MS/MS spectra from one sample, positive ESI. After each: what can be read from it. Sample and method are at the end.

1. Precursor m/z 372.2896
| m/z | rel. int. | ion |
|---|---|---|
| 372.291 | 100 | precursor |
| 309.258 | 60 | C23H33+ |
| 255.149 | 51 |  |
| 145.101 | 33 | C11H13+ |
| 130.065 | 29 | C9H8N+ |
| 355.263 | 26 | C24H35O2+ |
| 337.252 | 13 | C24H33O+ |
| 149.133 | 12 | C11H17+ |
| 107.086 | 8 | C8H11+ |
| 355.184 | 8 |  |
| 199.149 | 8 | C15H19+ |
| 159.117 | 7 | C12H15+ |
| 81.070 | 7 | C6H9+ |
| 201.164 | 7 | C15H21+ |
| 147.117 | 7 | C11H15+ |
| 215.180 | 7 | C16H23+ |
| 249.139 | 7 |  |
| 354.253 | 6 |  |
| 243.150 | 6 |  |
| 355.144 | 6 |  |
| 226.111 | 6 |  |
| 161.133 | 6 | C12H17+ |
Call: Ion formula C24H38NO2+; adduct and structure open. Confidence 0.98. It comes off at 4.3 min.

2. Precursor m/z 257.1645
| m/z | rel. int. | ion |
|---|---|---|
| 257.165 | 100 | precursor |
| 228.126 | 43 | C14H16N2O+• |
| 199.086 | 14 | C12H11N2O+ |
| 229.134 | 13 | C14H17N2O+ |
| 213.102 | 8 | C13H13N2O+ |
| 227.118 | 7 | C14H15N2O+ |
| 242.141 | 5 | C15H18N2O+• |
| 229.169 | 5 |  |
| 173.107 | 4 | C11H13N2+ |
| 173.071 | 3 | C10H9N2O+ |
| 134.096 | 2 | C9H12N+ |
| 201.140 | 2 |  |
| 228.089 | 2 |  |
Call: Ion formula C16H21N2O+; adduct and structure open. Confidence 0.99. It comes off at 4.2 min.

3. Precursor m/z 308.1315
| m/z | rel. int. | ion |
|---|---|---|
| 260.128 | 100 | C15H18NO3+ |
| 162.055 | 76 | C9H8NO2+ |
| 180.065 | 30 | C9H10NO3+ |
| 232.133 | 26 | C14H18NO2+ |
| 308.130 | 8 | precursor |
| 228.069 | 4 | C10H14NO3S+ |
Call: Ion C16H22NO3S+; neutral C16H21NO3S, RDBE 7; structure open. It comes off at 4.3 min.

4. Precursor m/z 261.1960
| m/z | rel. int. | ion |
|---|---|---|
| 122.096 | 100 | C8H12N+ |
| 124.112 | 26 | C8H14N+ |
| 147.080 | 21 | C10H11O+ |
| 123.104 | 19 |  |
| 136.112 | 16 | C9H14N+ |
| 261.196 | 15 | precursor |
| 95.086 | 14 | C7H11+ |
| 138.091 | 11 | C8H12NO+ |
| 243.137 | 8 |  |
| 135.080 | 6 | C9H11O+ |
| 119.086 | 6 | C9H11+ |
| 108.081 | 5 | C7H10N+ |
| 215.143 | 4 | C15H19O+ |
Call: Ion formula C16H25N2O+; adduct and structure open. Confidence 0.98. It comes off at 4.3 min.

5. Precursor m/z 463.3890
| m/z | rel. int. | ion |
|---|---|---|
| 445.379 | 100 | C28H49N2O2+ |
| 463.389 | 100 | precursor |
| 72.081 | 88 | C4H10N+ |
| 427.368 | 80 | C28H47N2O+ |
| 410.341 | 34 | C28H44NO+ |
| 428.352 | 25 | C28H46NO2+ |
| 89.107 | 13 | C4H13N2+ |
| 200.092 | 11 |  |
| 126.091 | 10 | C7H12NO+ |
| 94.065 | 9 | C6H8N+ |
| 128.107 | 8 | C7H14NO+ |
| 215.179 | 7 | C16H23+ |
| 339.268 | 7 |  |
| 321.257 | 6 |  |
| 154.122 | 6 | C9H16NO+ |
| 70.065 | 6 | C4H8N+ |
| 201.163 | 6 | C15H21+ |
| 147.117 | 5 | C11H15+ |
| 100.076 | 5 | C5H10NO+ |
| 107.085 | 5 | C8H11+ |
| 161.132 | 5 | C12H17+ |
Call: Ion C28H51N2O3+, likely [M+H]+ of C28H50N2O3; structure open. Confidence 0.95. It comes off at 4.2 min.

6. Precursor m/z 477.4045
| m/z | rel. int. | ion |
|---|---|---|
| 459.395 | 100 | C29H51N2O2+ |
| 477.405 | 82 | precursor |
| 441.384 | 82 | C29H49N2O+ |
| 86.097 | 60 | C5H12N+ |
| 103.123 | 17 | C5H15N2+ |
| 200.092 | 11 |  |
| 84.081 | 11 | C5H10N+ |
| 94.065 | 9 | C6H8N+ |
| 141.066 | 8 | C6H9N2O2+ |
| 215.178 | 7 |  |
| 72.081 | 5 | C4H10N+ |
| 91.055 | 5 | C7H7+ |
| 145.100 | 4 | C11H13+ |
| 81.070 | 4 | C6H9+ |
| 147.116 | 4 | C11H15+ |
| 148.077 | 4 | C9H10NO+ |
| 311.054 | 4 |  |
Call: Ion C29H53N2O3+, likely [M+H]+ of C29H52N2O3; structure open. Confidence 0.89. It comes off at 4.3 min.
Candidates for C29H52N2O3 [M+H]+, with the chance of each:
CC(CCC(=O)NCCCCCN)C1CCC2C3CC(O)C4CC(O)CCC4(C)C3CCC12C (in silico): 10%
CC(CCC(=O)NCCCN(C)C)C1CCC2C3CCC4CC(O)CCC4(C)C3CC(O)C12C: 5%
something else: 85%

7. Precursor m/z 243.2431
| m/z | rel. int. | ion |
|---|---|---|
| 226.217 | 100 | C14H28NO+ |
| 72.081 | 50 | C4H10N+ |
| 243.243 | 42 | precursor |
| 155.143 | 15 | C10H19O+ |
| 71.086 | 5 | C5H11+ |
| 81.070 | 4 | C6H9+ |
| 95.086 | 4 | C7H11+ |
Call: Ion C14H31N2O+, likely [M+H]+ of C14H30N2O; structure open. Confidence 0.99. It comes off at 4.2 min.
Candidates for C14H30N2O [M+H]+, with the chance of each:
N-(4-aminobutyl)decanamide, CCCCCCCCCC(=O)NCCCCN (in silico): 12%
something else: 88%

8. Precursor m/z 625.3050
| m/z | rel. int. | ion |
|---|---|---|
| 200.092 | 100 | C9H14NO4+ |
| 148.076 | 89 | C9H10NO+ |
| 94.065 | 13 | C6H8N+ |
| 154.086 | 7 | C8H12NO2+ |
| 134.096 | 6 | C9H12N+ |
| 245.165 | 4 | C15H21N2O+ |
| 353.168 | 4 | C21H25N2OS+ |
Call: Ion C33H45N4O6S+, likely [M+H]+ of C33H44N4O6S; structure open. Confidence 0.93. It comes off at 4.3 min.

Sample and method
Source given for the study: environmental samples
MS platform: Q Exactive
Study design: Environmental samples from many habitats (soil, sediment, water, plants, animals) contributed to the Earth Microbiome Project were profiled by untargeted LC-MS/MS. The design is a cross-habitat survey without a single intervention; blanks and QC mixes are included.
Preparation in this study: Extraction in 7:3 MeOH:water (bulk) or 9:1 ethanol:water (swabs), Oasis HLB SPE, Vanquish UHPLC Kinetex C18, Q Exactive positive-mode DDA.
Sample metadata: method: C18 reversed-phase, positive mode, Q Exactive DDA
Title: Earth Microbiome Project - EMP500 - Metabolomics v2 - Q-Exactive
